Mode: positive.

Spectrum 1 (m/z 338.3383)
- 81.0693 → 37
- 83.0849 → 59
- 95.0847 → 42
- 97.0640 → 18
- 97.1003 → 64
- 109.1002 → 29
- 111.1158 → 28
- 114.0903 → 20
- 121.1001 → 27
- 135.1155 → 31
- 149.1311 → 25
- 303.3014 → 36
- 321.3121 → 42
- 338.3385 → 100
Composition C22H44NO+; not identified further. (p = 1.00). tR 7.3 min.

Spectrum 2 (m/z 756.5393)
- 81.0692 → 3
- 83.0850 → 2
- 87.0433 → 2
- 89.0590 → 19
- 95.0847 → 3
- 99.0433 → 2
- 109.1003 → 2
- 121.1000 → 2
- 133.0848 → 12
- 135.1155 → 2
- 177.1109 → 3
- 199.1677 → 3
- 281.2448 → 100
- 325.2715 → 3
Assigned ions: 281.2448 C18H33O2+, 133.0848 C6H13O3+, 89.0590 C4H9O2+. Likely formula C38H74O13 ([M+NH4]+, ion C38H78NO13+). (p = 0.95). tR 6.1 min.
Candidates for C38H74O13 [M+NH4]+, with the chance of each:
CCCCCCC=CCCCCCCCC(=O)OCCOCCOCCOCCOCCOCCOCCOCCOCCOCCOCCO (in silico) 0.10
CCCCCCC(O)CC=CCCCCCCCC(=O)OCCOCCOCCOCCOCCOCCOCCOCCOCCOCCO (in silico) 0.03
not listed 0.87

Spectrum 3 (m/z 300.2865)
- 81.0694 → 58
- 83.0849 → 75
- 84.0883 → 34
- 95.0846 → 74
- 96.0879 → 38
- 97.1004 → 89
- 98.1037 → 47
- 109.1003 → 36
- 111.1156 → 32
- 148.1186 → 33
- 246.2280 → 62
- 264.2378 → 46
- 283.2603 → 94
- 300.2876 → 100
Composition C18H38NO2+; not identified further. (p = 0.95). tR 5.9 min.

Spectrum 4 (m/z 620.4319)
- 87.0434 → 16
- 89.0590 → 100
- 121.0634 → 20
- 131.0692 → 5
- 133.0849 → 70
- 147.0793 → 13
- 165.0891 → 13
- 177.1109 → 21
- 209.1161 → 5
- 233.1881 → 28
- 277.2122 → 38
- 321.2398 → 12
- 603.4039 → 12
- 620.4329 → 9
Likely formula C32H58O10 ([M+NH4]+, ion C32H62NO10+). (p = 0.97). tR 5.2 min.
Candidates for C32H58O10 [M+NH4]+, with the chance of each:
Igepal CA, CC(C)(C)CC(C)(C)c1ccc(OCCOCCOCCOCCOCCOCCOCCOCCOCCO)cc1 0.48
CCCCCCCCc1ccc(OCCOCCOCCOCCOCCOCCOCCOCCOCCO)cc1 0.10
not listed 0.42

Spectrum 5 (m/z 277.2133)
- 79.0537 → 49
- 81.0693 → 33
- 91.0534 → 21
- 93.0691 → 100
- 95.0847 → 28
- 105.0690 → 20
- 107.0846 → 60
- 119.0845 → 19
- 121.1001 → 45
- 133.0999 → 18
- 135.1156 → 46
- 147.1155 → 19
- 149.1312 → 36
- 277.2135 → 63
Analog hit: FA 17:2;O | [M+H-H2O]+ | delta +12.0000 | +C. 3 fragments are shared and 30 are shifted. Ion formula C18H29O2+. The link is tentative. tR 6.8 min.

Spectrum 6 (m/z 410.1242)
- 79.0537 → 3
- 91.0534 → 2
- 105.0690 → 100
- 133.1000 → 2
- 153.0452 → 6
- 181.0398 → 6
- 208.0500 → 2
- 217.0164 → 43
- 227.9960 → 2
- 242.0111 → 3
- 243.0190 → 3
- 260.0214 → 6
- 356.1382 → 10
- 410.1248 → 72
Composition C21H26Cl2NO3+; not identified further. (p = 0.93). tR 5.7 min.

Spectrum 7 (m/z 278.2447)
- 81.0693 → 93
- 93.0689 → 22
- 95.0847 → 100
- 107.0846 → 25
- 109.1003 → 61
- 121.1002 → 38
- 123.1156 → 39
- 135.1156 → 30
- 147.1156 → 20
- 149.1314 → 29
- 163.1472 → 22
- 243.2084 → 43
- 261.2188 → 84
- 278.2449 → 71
Main product ions: 261.2188 C18H29O+, 109.1003 C8H13+, 95.0847 C7H11+, 81.0693 C6H9+. Composition C18H32NO+; not identified further. (p = 0.96). tR 5.6 min.

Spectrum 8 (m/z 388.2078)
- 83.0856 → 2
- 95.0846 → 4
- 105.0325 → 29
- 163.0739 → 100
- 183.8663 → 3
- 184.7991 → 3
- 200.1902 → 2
Composition C22H30NO5+; not identified further. (p = 0.98). tR 5.4 min.

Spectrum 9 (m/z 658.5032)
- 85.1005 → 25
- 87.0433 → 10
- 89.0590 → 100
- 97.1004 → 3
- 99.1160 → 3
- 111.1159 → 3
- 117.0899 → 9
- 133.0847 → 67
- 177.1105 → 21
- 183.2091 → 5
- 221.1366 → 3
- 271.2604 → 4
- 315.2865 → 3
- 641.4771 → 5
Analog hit: Polidocanol | CCCCCCCCCCCCOCCOCCOCCOCCOCCOCCOCCOCCOCCO | [M+NH4]+ | delta +58.0419 | +C3H6O. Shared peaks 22, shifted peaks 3. Ion C33H72NO11+, neutral C33H68O11. The scaffold is a hypothesis. tR 5.8 min.

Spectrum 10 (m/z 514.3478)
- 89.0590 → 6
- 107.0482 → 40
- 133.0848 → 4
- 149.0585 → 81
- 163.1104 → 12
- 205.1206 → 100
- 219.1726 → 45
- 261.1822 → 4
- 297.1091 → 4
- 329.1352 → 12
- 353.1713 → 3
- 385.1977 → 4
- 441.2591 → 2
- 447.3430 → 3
Peaks explained: 219.1726 C15H23O+, 205.1206 C13H17O2+, 149.0585 C9H9O2+, 107.0482 C7H7O+. Composition C31H48NO5+; not identified further. (p = 0.95). tR 6.7 min.

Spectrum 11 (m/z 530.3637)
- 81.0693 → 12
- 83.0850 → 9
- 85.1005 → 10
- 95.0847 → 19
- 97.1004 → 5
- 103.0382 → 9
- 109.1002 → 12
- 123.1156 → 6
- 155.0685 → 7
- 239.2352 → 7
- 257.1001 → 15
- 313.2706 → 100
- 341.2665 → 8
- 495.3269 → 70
Likely formula C28H48O8 ([M+NH4]+, ion C28H52NO8+). (p = 0.98). tR 6.9 min.

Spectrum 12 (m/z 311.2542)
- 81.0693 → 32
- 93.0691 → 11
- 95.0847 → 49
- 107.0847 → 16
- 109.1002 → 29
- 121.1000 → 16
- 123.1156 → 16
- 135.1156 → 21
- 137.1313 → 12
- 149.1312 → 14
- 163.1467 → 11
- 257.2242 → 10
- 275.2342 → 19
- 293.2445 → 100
Peaks explained: 293.2445 C19H33O2+, 95.0847 C7H11+, 81.0693 C6H9+. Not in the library, but it fragments like FA 18:2;O offset by +14.0157 = +CH2. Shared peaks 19, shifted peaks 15. So [M+H]+ of C19H34O3. Most simply one more CH2 (methylated form or homolog), position undetermined. The formula is firmer than the structure. tR 5.5 min.

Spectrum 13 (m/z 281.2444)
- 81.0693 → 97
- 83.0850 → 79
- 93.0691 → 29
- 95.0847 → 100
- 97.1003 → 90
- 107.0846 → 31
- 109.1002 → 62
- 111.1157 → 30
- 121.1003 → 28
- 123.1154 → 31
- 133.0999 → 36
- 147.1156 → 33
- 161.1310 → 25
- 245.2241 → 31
Fragments: 95.0847 C7H11+, 81.0693 C6H9+. Level 3: related to the [M+H-H2O]+ ion of 16-hydroxypalmitic acid, O=C(O)CCCCCCCCCCCCCCCO, with +C2H2 (+26.0157 Da). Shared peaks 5, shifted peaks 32. Ion formula C18H33O2+. Suggests C2H2 more (two carbons and a double bond). tR 7.4 min.

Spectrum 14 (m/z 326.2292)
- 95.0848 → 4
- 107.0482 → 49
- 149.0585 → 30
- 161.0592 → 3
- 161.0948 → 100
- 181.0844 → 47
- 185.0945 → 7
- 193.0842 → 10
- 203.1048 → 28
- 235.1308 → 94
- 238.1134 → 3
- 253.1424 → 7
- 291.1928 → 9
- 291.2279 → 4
Likely formula C18H28O4 ([M+NH4]+, ion C18H32NO4+). (p = 0.95). tR 5.0 min.

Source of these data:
Organism or sample type: Homo sapiens
Mass spectrometer: Q Exactive
Sample: clinical group: no disease reported; method: C18 reverse phase, ESI positive, Q Exactive; extract: methanol-water (1:1); material: tooth powder
Title: phase2 1000 teeth
